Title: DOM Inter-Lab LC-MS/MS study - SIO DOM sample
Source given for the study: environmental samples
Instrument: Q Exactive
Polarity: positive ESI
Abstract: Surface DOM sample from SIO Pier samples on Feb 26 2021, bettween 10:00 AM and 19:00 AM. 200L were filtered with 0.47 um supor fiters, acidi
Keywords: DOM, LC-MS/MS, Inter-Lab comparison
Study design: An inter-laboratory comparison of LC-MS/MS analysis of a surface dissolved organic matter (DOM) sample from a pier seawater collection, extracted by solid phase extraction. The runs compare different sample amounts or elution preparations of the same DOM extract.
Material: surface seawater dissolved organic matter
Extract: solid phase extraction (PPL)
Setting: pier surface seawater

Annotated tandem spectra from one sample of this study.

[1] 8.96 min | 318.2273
237.1848 (100, C15H25O2+ loss of CH7NO3), 187.1481 (97, C14H19+ loss of C2H13NO5), 205.1586 (73, C14H21O+ loss of C2H11NO4), 223.1692 (64, C14H23O2+ loss of C2H9NO3), 95.0855 (38, C7H11+), 121.1011 (31), 283.1909 (28, C16H27O4+ loss of H2O + NH3), 251.1640 (27, C15H23O3+ loss of CH9NO2), 81.0700 (26, C6H9+), 189.1636 (24, C14H21+ loss of C2H11NO5), 109.1012 (22, C8H13+), 207.1743 (18, C14H23O+ loss of C2H9NO4), 269.1745 (17, C15H25O4+ loss of CH7NO), 233.1536 (13, C15H21O2+ loss of CH11NO3), 131.0855 (13, C10H11+ loss of C6H21NO5), 163.1481 (11, C12H19+ loss of C4H13NO5), 107.0855 (11, C8H11+), 239.2006 (9, C15H27O2+ loss of CH5NO3)
ID: Ion formula C16H32NO5+; adduct and structure open. Confidence 1.00.

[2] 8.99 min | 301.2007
187.1480 (100, C14H19+ loss of C2H10O5), 205.1586 (73, C14H21O+ loss of C2H8O4), 95.0855 (61, C7H11+), 240.2322 (59), 121.1012 (56), 81.0701 (46, C6H9+), 109.1012 (42, C8H13+ loss of C8H16O5), 265.2162 (41), 237.1847 (41, C15H25O2+ loss of CH2O2 + H2O), 107.0855 (29, C8H11+ loss of C8H18O5), 145.1012 (22, C11H13+ loss of C5H16O5), 135.1170 (19, C10H15+ loss of C6H14O5), 119.0856 (18, C9H11+ loss of C7H18O5), 147.1168 (18, C11H15+ loss of C5H14O5), 135.0804 (18, C9H11O+ loss of C7H18O4), 105.0700 (17, C8H9+ loss of C8H20O5), 223.1692 (17, C14H23O2+ loss of C2H6O3), 159.1167 (16, C12H15+ loss of C4H14O5)
ID: Likely formula C16H28O5 ([M+H]+, ion C16H29O5+). Confidence 0.95.

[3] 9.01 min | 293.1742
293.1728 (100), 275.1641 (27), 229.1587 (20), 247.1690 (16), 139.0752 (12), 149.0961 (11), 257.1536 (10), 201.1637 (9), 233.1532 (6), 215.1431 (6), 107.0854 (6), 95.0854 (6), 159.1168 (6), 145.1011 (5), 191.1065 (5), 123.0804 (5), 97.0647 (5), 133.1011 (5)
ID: No annotation.

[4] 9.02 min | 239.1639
239.1640 (100, precursor), 221.1536 (46, C14H21O2+ loss of H2O), 109.0648 (39, C7H9O+ loss of C7H14O2), 137.0960 (33, C9H13O+ loss of C5H10O2), 85.0649 (26, C5H9O+ loss of C9H14O2), 193.1222 (25, C12H17O2+ loss of C2H6O), 175.1481 (22, C13H19+ loss of CH2O2 + H2O), 207.1380 (16, C13H19O2+ loss of CH4O), 123.0803 (16), 203.1430 (11, C14H19O+ loss of 2 H2O), 93.0699 (11, C7H9+ loss of C7H14O3), 179.1067 (11, C11H15O2+ loss of C3H8O), 163.1117 (11, C11H15O+ loss of C3H8O2), 95.0855 (11, C7H11+ loss of C7H12O3), 179.1428 (11, C12H19O+ loss of C2H4O2), 81.0700 (10, C6H9+ loss of C8H14O3), 151.0753 (10, C9H11O2+ loss of C5H12O), 221.0965 (8)
ID: Ion formula C14H23O3+; adduct and structure open. Confidence 1.00.

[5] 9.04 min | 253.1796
235.1692 (100, C15H23O2+ loss of H2O), 189.1637 (26, C14H21+ loss of CH2O2 + H2O), 133.1012 (22, C10H13+ loss of C5H12O3), 253.1800 (20, precursor), 119.0855 (15, C9H11+ loss of C6H14O3), 123.0804 (15), 217.1588 (14, C15H21O+ loss of 2 H2O), 95.0855 (10, C7H11+ loss of C8H14O3), 207.1743 (10, C14H23O+ loss of CH2O2), 137.0961 (10, C9H13O+ loss of C6H12O2), 109.1012 (9, C8H13+ loss of C7H12O3), 151.1117 (9, C10H15O+ loss of C5H10O2), 147.1168 (8, C11H15+ loss of C4H10O3), 107.0855 (8, C8H11+ loss of C7H14O3), 121.1012 (8), 81.0700 (8, C6H9+ loss of C9H16O3), 199.1480 (7, C15H19+ loss of 3 H2O), 123.1167 (7, C9H15+ loss of C6H10O3)
ID: Ion formula C15H25O3+; adduct and structure open. Confidence 1.00.

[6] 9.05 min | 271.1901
235.1691 (100, C15H23O2+ loss of 2 H2O), 253.1796 (29, C15H25O3+ loss of H2O), 189.1636 (26, C14H21+ loss of CH6O4), 133.1011 (16, C10H13+ loss of C5H14O4), 207.1742 (10, C14H23O+ loss of CH2O2 + H2O), 217.1587 (9, C15H21O+ loss of 3 H2O), 271.1908 (9, precursor), 123.0803 (7), 119.0855 (6, C9H11+ loss of C6H16O4), 147.1168 (5, C11H15+ loss of C4H12O4), 95.0855 (4, C7H11+ loss of C8H16O4), 199.1480 (4), 151.1117 (4), 137.0960 (4), 109.1011 (4), 81.0700 (3), 179.1066 (3), 107.0855 (3)
ID: Ion formula C15H27O4+; adduct and structure open. Confidence 1.00.

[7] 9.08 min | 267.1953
249.1849 (100, C16H25O2+ loss of H2O), 267.1954 (75, precursor), 95.0491 (37, C6H7O+ loss of C10H20O2), 81.0700 (20, C6H9+ loss of C10H18O3), 95.0855 (20, C7H11+ loss of C9H16O3), 107.0855 (18, C8H11+ loss of C8H16O3), 93.0699 (17, C7H9+ loss of C9H18O3), 121.1012 (16), 207.1741 (16), 97.0648 (13, C6H9O+ loss of C10H18O2), 123.0804 (11), 109.1011 (11, C8H13+ loss of C8H14O3), 133.1012 (11, C10H13+ loss of C6H14O3), 109.0648 (9, C7H9O+ loss of C9H18O2), 147.1169 (8, C11H15+ loss of C5H12O3), 79.0544 (8, C6H7+ loss of C10H20O3), 173.1325 (8, C13H17+ loss of C3H10O3), 105.0699 (8, C8H9+ loss of C8H18O3)
ID: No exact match. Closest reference: FA 18:2;O3 ([M+H-2H2O]+ 293.2111), shifted by -26.0157 (-C2H2). That gives C16H27O3+. The scaffold is a hypothesis.

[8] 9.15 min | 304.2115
255.1590 (100, C14H23O4+ loss of CH7NO), 237.1484 (41, C14H21O3+ loss of CH9NO2), 122.0811 (35), 167.1430 (33, C11H19O+ loss of C4H11NO4), 181.1586 (24, C12H21O+ loss of C3H9NO4), 269.1750 (22, C15H25O4+ loss of H2O + NH3), 95.0855 (14, C7H11+), 149.1325 (13, C11H17+ loss of C4H13NO5), 111.0440 (13, C6H7O2+ loss of C9H23NO3), 227.1640 (12, C13H23O3+ loss of C2H7NO2), 209.1535 (11, C13H21O2+ loss of C2H9NO3), 121.1011 (6), 163.1481 (5, C12H19+ loss of C3H11NO5), 85.1013 (5, C6H13+), 81.0700 (5, C6H9+), 219.1379 (5, C14H19O2+ loss of CH11NO3), 109.1012 (5, C8H13+ loss of C7H17NO5), 93.0699 (4, C7H9+)
ID: Ion formula C15H30NO5+; adduct and structure open. Confidence 1.00.

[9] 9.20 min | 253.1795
235.1692 (100, C15H23O2+ loss of H2O), 133.1011 (46, C10H13+ loss of C5H12O3), 253.1811 (43, precursor), 207.1743 (42, C14H23O+ loss of CH2O2), 95.0855 (42, C7H11+ loss of C8H14O3), 189.1637 (38, C14H21+ loss of CH2O2 + H2O), 119.0855 (37, C9H11+ loss of C6H14O3), 109.1012 (36, C8H13+ loss of C7H12O3), 121.1012 (32), 107.0855 (29, C8H11+ loss of C7H14O3), 217.1588 (28, C15H21O+ loss of 2 H2O), 81.0699 (28, C6H9+ loss of C9H16O3), 137.0960 (27, C9H13O+ loss of C6H12O2), 147.1167 (23, C11H15+ loss of C4H10O3), 151.1120 (21, C10H15O+ loss of C5H10O2), 175.1481 (20, C13H19+ loss of C2H6O3), 123.0803 (20), 105.0701 (18, C8H9+ loss of C7H16O3)
ID: Ion formula C15H25O3+; adduct and structure open. Confidence 1.00.

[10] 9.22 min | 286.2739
268.2633 (100, C17H34NO+ loss of H2O), 286.2750 (50, precursor), 269.1746 (36), 86.0601 (26, C4H8NO+), 153.0909 (21), 100.0756 (17, C5H10NO+ loss of C12H26O), 125.0960 (10, C8H13O+ loss of C9H23NO), 251.1641 (10), 233.1534 (7), 167.1067 (6), 250.1886 (5), 109.1012 (5, C8H13+ loss of C9H23NO2), 205.1586 (5), 223.1691 (4), 95.0855 (4, C7H11+ loss of C10H25NO2), 167.0701 (4), 139.1118 (4), 268.1998 (4)
ID: Likely formula C17H35NO2 ([M+H]+, ion C17H36NO2+). Confidence 0.92.

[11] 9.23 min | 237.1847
237.1847 (100, precursor), 219.1743 (56, C15H23O+ loss of H2O), 177.1636 (40, C13H21+ loss of C2H4O2), 121.1012 (40), 137.0960 (37, C9H13O+ loss of C6H12O), 109.1012 (36, C8H13+ loss of C7H12O2), 179.1430 (35, C12H19O+ loss of C3H6O), 177.1274 (32, C12H17O+ loss of C3H8O), 161.1324 (32, C12H17+ loss of C3H8O2), 107.0855 (29, C8H11+ loss of C7H14O2), 151.1117 (29, C10H15O+ loss of C5H10O), 209.1170 (26), 95.0855 (23, C7H11+ loss of C8H14O2), 175.1481 (22, C13H19+ loss of C2H6O2), 201.1637 (22, C15H21+ loss of 2 H2O), 159.1168 (21, C12H15+ loss of C3H10O2), 135.1168 (18, C10H15+ loss of C5H10O2), 111.0804 (15, C7H11O+ loss of C8H14O)
ID: Ion formula C15H25O2+; adduct and structure open. Possibly formed in the source. Confidence 1.00.

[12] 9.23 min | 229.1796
229.1799 (100, precursor), 95.0855 (85, C7H11+ loss of C6H14O3), 109.1012 (81, C8H13+ loss of C5H12O3), 175.1481 (51, C13H19+ loss of 3 H2O), 165.1638 (49, C12H21+ loss of CH2O2 + H2O), 81.0700 (37, C6H9+ loss of C7H16O3), 121.1012 (36), 97.1012 (31, C7H13+ loss of C6H12O3), 119.0856 (24, C9H11+ loss of C4H14O3), 123.1169 (24, C9H15+ loss of C4H10O3), 211.1687 (23, C13H23O2+ loss of H2O), 133.1009 (21, C10H13+ loss of C3H12O3), 83.0856 (20, C6H11+ loss of C7H14O3), 147.1169 (18, C11H15+ loss of C2H10O3), 183.1744 (16, C12H23O+ loss of CH2O2), 93.0698 (14, C7H9+ loss of C6H16O3), 211.1114 (14), 105.0699 (13, C8H9+ loss of C5H16O3)
ID: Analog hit: Brassylic acid | O=C(O)CCCCCCCCCCCC(=O)O | [M+H-H2O]+ | delta +2.0157 | +H2. Ion formula C13H25O3+. The scaffold is a hypothesis.

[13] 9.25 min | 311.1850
209.1171 (100, C12H17O3+ loss of C5H10O2), 237.1119 (98, C13H17O4+ loss of C4H10O), 91.0542 (72, C7H7+), 255.1224 (20, C13H19O5+ loss of C4H8), 123.0804 (18), 109.1012 (16, C8H13+), 293.1745 (14, C17H25O4+ loss of H2O), 95.0854 (13, C7H11+), 311.1842 (13, precursor), 275.2005 (13), 191.1064 (13, C12H15O2+ loss of C5H12O3), 293.2110 (12), 149.0961 (12, C10H13O+ loss of C7H14O4), 81.0700 (12, C6H9+), 121.1011 (10), 233.1537 (10, C15H21O2+ loss of C2H6O3), 107.0853 (9, C8H11+), 153.0547 (8, C8H9O3+ loss of C9H18O2)
ID: Ion formula C17H27O5+; adduct and structure open. Confidence 0.94.

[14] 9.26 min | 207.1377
207.1379 (100, precursor), 161.1325 (48, C12H17+ loss of CH2O2), 99.0441 (33, C5H7O2+ loss of C8H12), 189.1273 (22, C13H17O+ loss of H2O), 119.0855 (18, C9H11+ loss of C4H8O2), 149.0961 (16, C10H13O+ loss of C3H6O), 133.1012 (16, C10H13+ loss of C3H6O2), 105.0698 (12, C8H9+ loss of C5H10O2), 147.1168 (12, C11H15+ loss of C2H4O2), 123.0803 (12), 179.1428 (9, C12H19O+ loss of CO), 81.0700 (9, C6H9+ loss of C7H10O2), 95.0855 (7, C7H11+ loss of C6H8O2), 107.0855 (7, C8H11+ loss of C5H8O2), 91.0542 (7, C7H7+ loss of C6H12O2), 121.1012 (7), 145.1011 (6, C11H13+ loss of C2H6O2), 93.0699 (6, C7H9+ loss of C6H10O2)
ID: Ion formula C13H19O2+; adduct and structure open. Confidence 0.99.

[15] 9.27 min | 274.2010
211.1691 (100, C13H23O2+ loss of CH5NO2), 207.1378 (93, C13H19O2+ loss of CH9NO2), 239.1640 (80, C14H23O3+ loss of H2O + NH3), 243.1589 (52, C13H23O4+ loss of CH5N), 161.1324 (32, C12H17+ loss of C2H11NO4), 225.1484 (27, C13H21O3+ loss of CH7NO), 257.1745 (23, C14H25O4+ loss of NH3), 179.1430 (19, C12H19O+ loss of C2H9NO3), 189.1272 (10, C13H17O+ loss of CH11NO3), 197.1535 (9, C12H21O2+ loss of C2H7NO2), 95.0854 (7, C7H11+ loss of C7H17NO4), 221.1539 (7, C14H21O2+ loss of 2 H2O + NH3), 81.0700 (6, C6H9+ loss of C8H19NO4), 147.1167 (6, C11H15+ loss of C3H13NO4), 133.1010 (6, C10H13+ loss of C4H15NO4), 221.1895 (5), 119.0854 (5, C9H11+ loss of C5H17NO4), 123.0804 (5)
ID: Ion formula C14H28NO4+; adduct and structure open. Confidence 1.00.

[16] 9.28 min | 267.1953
267.1955 (100, precursor), 239.2005 (53, C15H27O2+ loss of CO), 249.1849 (36, C16H25O2+ loss of H2O), 95.0855 (33, C7H11+ loss of C9H16O3), 109.1012 (25, C8H13+ loss of C8H14O3), 137.0961 (23, C9H13O+ loss of C7H14O2), 203.1795 (21, C15H23+ loss of CH2O2 + H2O), 81.0700 (21, C6H9+ loss of C10H18O3), 147.1168 (16, C11H15+ loss of C5H12O3), 121.1012 (15), 107.0855 (15, C8H11+ loss of C8H16O3), 133.1011 (14, C10H13+ loss of C6H14O3), 97.1012 (13, C7H13+ loss of C9H14O3), 123.0804 (12), 221.1901 (12, C15H25O+ loss of CH2O2), 93.0698 (12, C7H9+ loss of C9H18O3), 85.0648 (11, C5H9O+ loss of C11H18O2), 125.0960 (11, C8H13O+ loss of C8H14O2)
ID: Ion formula C16H27O3+; adduct and structure open. Confidence 0.97.

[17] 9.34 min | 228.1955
95.0854 (100, C7H11+ loss of C6H15NO2), 175.1478 (79, C13H19+ loss of 2 H2O + NH3), 109.1010 (67, C8H13+ loss of C5H13NO2), 81.0699 (40, C6H9+ loss of C7H17NO2), 83.0855 (36, C6H11+ loss of C7H15NO2), 193.1583 (34, C13H21O+ loss of H2O + NH3), 97.1010 (29, C7H13+ loss of C6H13NO2), 133.1010 (25, C10H13+ loss of C3H13NO2), 119.0853 (21, C9H11+ loss of C4H15NO2), 228.1955 (18, precursor), 147.1166 (14, C11H15+ loss of C2H11NO2), 93.0698 (12, C7H9+ loss of C6H17NO2), 151.1479 (12, C11H19+ loss of C2H7NO2), 111.0802 (12, C7H11O+ loss of C6H15NO), 211.1690 (11, C13H23O2+ loss of NH3), 137.0959 (9), 97.0646 (9, C6H9O+ loss of C7H17NO), 149.1323 (8, C11H17+ loss of C2H9NO2)
ID: Ion formula C13H26NO2+; adduct and structure open. Class: Fatty Acyls. Confidence 1.00.

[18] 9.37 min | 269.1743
109.1012 (100, C8H13+ loss of C7H12O4), 269.1755 (93, precursor), 95.0855 (82, C7H11+ loss of C8H14O4), 123.1168 (69, C9H15+ loss of C6H10O4), 209.1533 (64, C13H21O2+ loss of C2H4O2), 184.0995 (63), 251.1647 (57, C15H23O3+ loss of H2O), 163.1481 (56, C12H19+ loss of C3H6O4), 167.0702 (50, C9H11O3+ loss of C6H14O), 165.1637 (49, C12H21+ loss of C3H4O4), 121.1011 (47), 135.1167 (40, C10H15+ loss of C5H10O4), 107.0855 (40, C8H11+ loss of C7H14O4), 139.0753 (37, C8H11O2+ loss of C7H14O2), 205.1585 (36, C14H21O+ loss of CH2O2 + H2O), 233.1536 (36, C15H21O2+ loss of 2 H2O), 81.0700 (36, C6H9+ loss of C9H16O4), 181.1585 (32, C12H21O+ loss of C3H4O3)
ID: Ion formula C15H25O4+; adduct and structure open. Confidence 0.99.

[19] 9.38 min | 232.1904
201.1483 (100, C11H21O3+ loss of CH5N), 137.1324 (23, C10H17+ loss of C2H9NO3), 147.1167 (19, C11H15+ loss of CH11NO3), 183.1378 (16, C11H19O2+ loss of CH7NO), 81.0700 (15, C6H9+ loss of C6H17NO3), 95.0855 (14, C7H11+ loss of C5H15NO3), 215.1641 (11, C12H23O3+ loss of NH3), 83.0856 (6, C6H11+ loss of C6H15NO3), 107.0854 (6, C8H11+ loss of C4H15NO3), 165.1273 (4, C11H17O+ loss of CH9NO2), 105.0698 (4, C8H9+ loss of C4H17NO3), 97.1012 (4), 155.1429 (4), 121.1011 (3)
ID: Ion formula C12H26NO3+; adduct and structure open. Confidence 1.00.

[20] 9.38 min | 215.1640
201.1482 (100, C11H21O3+ loss of CH2), 137.1323 (63, C10H17+ loss of C2H6O3), 81.0700 (53, C6H9+ loss of C6H14O3), 95.0854 (50, C7H11+ loss of C5H12O3), 147.1167 (43, C11H15+ loss of CH8O3), 83.0856 (21, C6H11+ loss of C6H12O3), 107.0854 (18, C8H11+ loss of C4H12O3), 183.1377 (17, C11H19O2+ loss of CH4O), 97.1011 (13, C7H13+ loss of C5H10O3), 105.0698 (13, C8H9+ loss of C4H14O3), 165.1272 (8, C11H17O+ loss of CH6O2), 155.1428 (8, C10H19O+ loss of C2H4O2), 121.1011 (8), 79.0543 (7, C6H7+ loss of C6H16O3), 91.0541 (6, C7H7+ loss of C5H16O3), 119.0854 (4, C9H11+ loss of C3H12O3), 85.0648 (3), 123.1167 (3)
ID: Ion formula C12H23O3+; adduct and structure open. Confidence 1.00.

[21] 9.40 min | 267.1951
267.1954 (100, precursor), 249.1853 (76, C16H25O2+ loss of H2O), 151.1117 (51, C10H15O+ loss of C6H12O2), 235.1328 (40), 249.1489 (37), 207.1376 (28, C13H19O2+ loss of C3H8O), 95.0855 (28, C7H11+ loss of C9H16O3), 109.1011 (24, C8H13+ loss of C8H14O3), 133.1011 (24, C10H13+ loss of C6H14O3), 203.1794 (23, C15H23+ loss of CH2O2 + H2O), 107.0854 (21, C8H11+ loss of C8H16O3), 161.1323 (20, C12H17+ loss of C4H10O3), 121.1011 (20), 119.0855 (20, C9H11+ loss of C7H16O3), 221.1901 (19, C15H25O+ loss of CH2O2), 81.0700 (19, C6H9+ loss of C10H18O3), 137.0961 (18, C9H13O+ loss of C7H14O2), 93.0699 (18, C7H9+ loss of C9H18O3)
ID: Ion formula C16H27O3+; adduct and structure open. Confidence 1.00.
Ranked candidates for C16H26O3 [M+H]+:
5-Pentyl-2-furanheptanoic acid, CCCCCc1ccc(CCCCCCC(=O)O)o1 (0.10)
3,4-Dimethyl-5-propyl-2-furanheptanoic acid, CCCc1oc(CCCCCCC(=O)O)c(C)c1C (0.03)
not listed (0.87)

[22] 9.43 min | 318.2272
269.1748 (100, C15H25O4+ loss of CH7NO), 251.1641 (42, C15H23O3+ loss of CH9NO2), 111.0441 (29, C6H7O2+), 283.1914 (24), 95.0855 (21, C7H11+), 195.1744 (20, C13H23O+ loss of C3H9NO4), 229.1797 (15, C13H25O3+ loss of C3H7NO2), 81.0701 (15, C6H9+), 223.1694 (14, C14H23O2+ loss of C2H9NO3), 129.0546 (13, C6H9O3+ loss of C10H23NO2), 163.1480 (11, C12H19+ loss of C4H13NO5), 109.1012 (11, C8H13+), 101.0598 (10, C5H9O2+), 203.0471 (10), 121.1012 (8), 107.0856 (7, C8H11+), 123.1167 (7, C9H15+ loss of C7H17NO5), 113.0597 (7, C6H9O2+)
ID: Likely formula C16H28O5 ([M+NH4]+, ion C16H32NO5+). Confidence 0.96.

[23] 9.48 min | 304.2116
241.1433 (100, C13H21O4+ loss of C2H9NO), 167.1430 (75, C11H19O+ loss of C4H11NO4), 255.1590 (44, C14H23O4+ loss of CH7NO), 223.1328 (41, C13H19O3+ loss of C2H11NO2), 256.2634 (24), 205.1223 (24, C13H17O2+ loss of C2H13NO3), 153.1274 (24, C10H17O+ loss of C5H13NO4), 83.0493 (18, C5H7O+), 177.1273 (13, C12H17O+ loss of C3H13NO4), 201.1484 (12, C11H21O3+ loss of C4H9NO2), 95.0856 (9, C7H11+), 109.1012 (8, C8H13+ loss of C7H17NO5), 81.0700 (8, C6H9+), 227.1638 (6, C13H23O3+ loss of C2H7NO2), 113.0597 (6, C6H9O2+ loss of C9H21NO3), 187.1117 (6, C13H15O+ loss of C2H15NO4), 101.0597 (5, C5H9O2+), 115.0390 (5, C5H7O3+ loss of C10H23NO2)
ID: Likely formula C15H26O5 ([M+NH4]+, ion C15H30NO5+). Confidence 0.94.

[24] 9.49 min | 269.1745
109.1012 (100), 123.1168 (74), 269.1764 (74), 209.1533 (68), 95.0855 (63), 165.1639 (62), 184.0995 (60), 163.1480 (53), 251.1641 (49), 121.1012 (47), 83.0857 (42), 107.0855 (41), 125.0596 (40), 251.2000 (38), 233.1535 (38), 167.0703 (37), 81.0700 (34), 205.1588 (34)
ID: Not annotated.

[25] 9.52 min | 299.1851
249.1483 (100, C15H21O3+ loss of CH6O2), 281.1745 (40, C16H25O4+ loss of H2O), 207.1377 (24, C13H19O2+ loss of C3H8O3), 165.0909 (8, C10H13O2+ loss of C6H14O3), 165.1273 (2), 193.0857 (2)
ID: Likely formula C16H26O5 ([M+H]+, ion C16H27O5+). Confidence 0.97.

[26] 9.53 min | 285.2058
249.1849 (100, C16H25O2+ loss of 2 H2O), 267.1955 (31, C16H27O3+ loss of H2O), 221.1900 (26, C15H25O+ loss of CH2O2 + H2O), 203.1794 (19, C15H23+ loss of CH6O4), 231.1743 (12, C16H23O+ loss of 3 H2O), 147.1168 (10, C11H15+ loss of C5H14O4), 109.1012 (9, C8H13+ loss of C8H16O4), 151.1117 (9, C10H15O+ loss of C6H14O3), 133.1012 (9, C10H13+ loss of C6H16O4), 95.0855 (9, C7H11+ loss of C9H18O4), 285.2074 (9, precursor), 213.1638 (9, C16H21+ loss of H8O4), 81.0700 (8, C6H9+), 121.1012 (7), 165.1273 (6, C11H17O+ loss of C5H12O3), 119.0855 (6, C9H11+ loss of C7H18O4), 113.0961 (6, C7H13O+ loss of C9H16O3), 93.0699 (6, C7H9+ loss of C9H20O4)
ID: Ion formula C16H29O4+; adduct and structure open. Confidence 1.00.

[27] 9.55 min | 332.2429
109.1012 (100, C8H13+), 251.2007 (99, C16H27O2+ loss of CH7NO3), 95.0855 (94, C7H11+), 219.1744 (80, C15H23O+ loss of C2H11NO4), 237.1847 (73, C15H25O2+ loss of C2H9NO3), 81.0701 (73, C6H9+), 123.1169 (67, C9H15+), 201.1638 (67, C15H21+ loss of C2H13NO5), 121.1012 (61), 135.1169 (60, C10H15+ loss of C7H19NO5), 279.2316 (53), 297.2061 (50, C17H29O4+ loss of H2O + NH3), 107.0856 (50, C8H11+), 85.0649 (46, C5H9O+), 113.0598 (37, C6H9O2+), 149.1325 (37, C11H17+ loss of C6H17NO5), 125.0960 (36, C8H13O+), 83.0857 (33, C6H11+)
ID: Likely formula C17H30O5 ([M+NH4]+, ion C17H34NO5+). Confidence 0.93.

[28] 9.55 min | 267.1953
249.1848 (100, C16H25O2+ loss of H2O), 109.1012 (44, C8H13+ loss of C8H14O3), 267.1957 (32, precursor), 95.0855 (21, C7H11+ loss of C9H16O3), 123.1168 (19, C9H15+ loss of C7H12O3), 107.0855 (18, C8H11+ loss of C8H16O3), 135.1168 (18, C10H15+ loss of C6H12O3), 121.1011 (14), 221.1900 (13, C15H25O+ loss of CH2O2), 203.1794 (12, C15H23+ loss of CH2O2 + H2O), 81.0700 (12, C6H9+ loss of C10H18O3), 147.1168 (10, C11H15+ loss of C5H12O3), 151.1117 (10, C10H15O+ loss of C6H12O2), 133.1012 (9, C10H13+ loss of C6H14O3), 231.1746 (9, C16H23O+ loss of 2 H2O), 119.0855 (8, C9H11+ loss of C7H16O3), 83.0856 (8, C6H11+ loss of C10H16O3), 191.1793 (8)
ID: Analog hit: FA 18:2;O | [M+H]+ | delta -30.0470 | -C2H6. Likely C16H26O3, observed as [M+H]+. The scaffold is a hypothesis. Possibly an in-source product of 26.

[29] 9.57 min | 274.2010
243.1589 (100, C13H23O4+ loss of CH5N), 161.1323 (31, C12H17+ loss of C2H11NO4), 179.1429 (21, C12H19O+ loss of C2H9NO3), 225.1483 (18, C13H21O3+ loss of CH7NO), 207.1378 (12, C13H19O2+ loss of CH9NO2), 189.1272 (12, C13H17O+ loss of CH11NO3), 257.1744 (9, C14H25O4+ loss of NH3), 95.0854 (7, C7H11+ loss of C7H17NO4), 171.1167 (6, C13H15+ loss of CH13NO4), 119.0854 (5, C9H11+ loss of C5H17NO4), 133.1010 (5, C10H13+ loss of C4H15NO4), 137.1324 (4, C10H17+ loss of C4H11NO4), 81.0699 (4, C6H9+ loss of C8H19NO4), 123.0803 (4), 105.0698 (3), 147.1167 (3), 135.1166 (3), 121.1011 (3)
ID: Ion formula C14H28NO4+; adduct and structure open. Confidence 1.00.
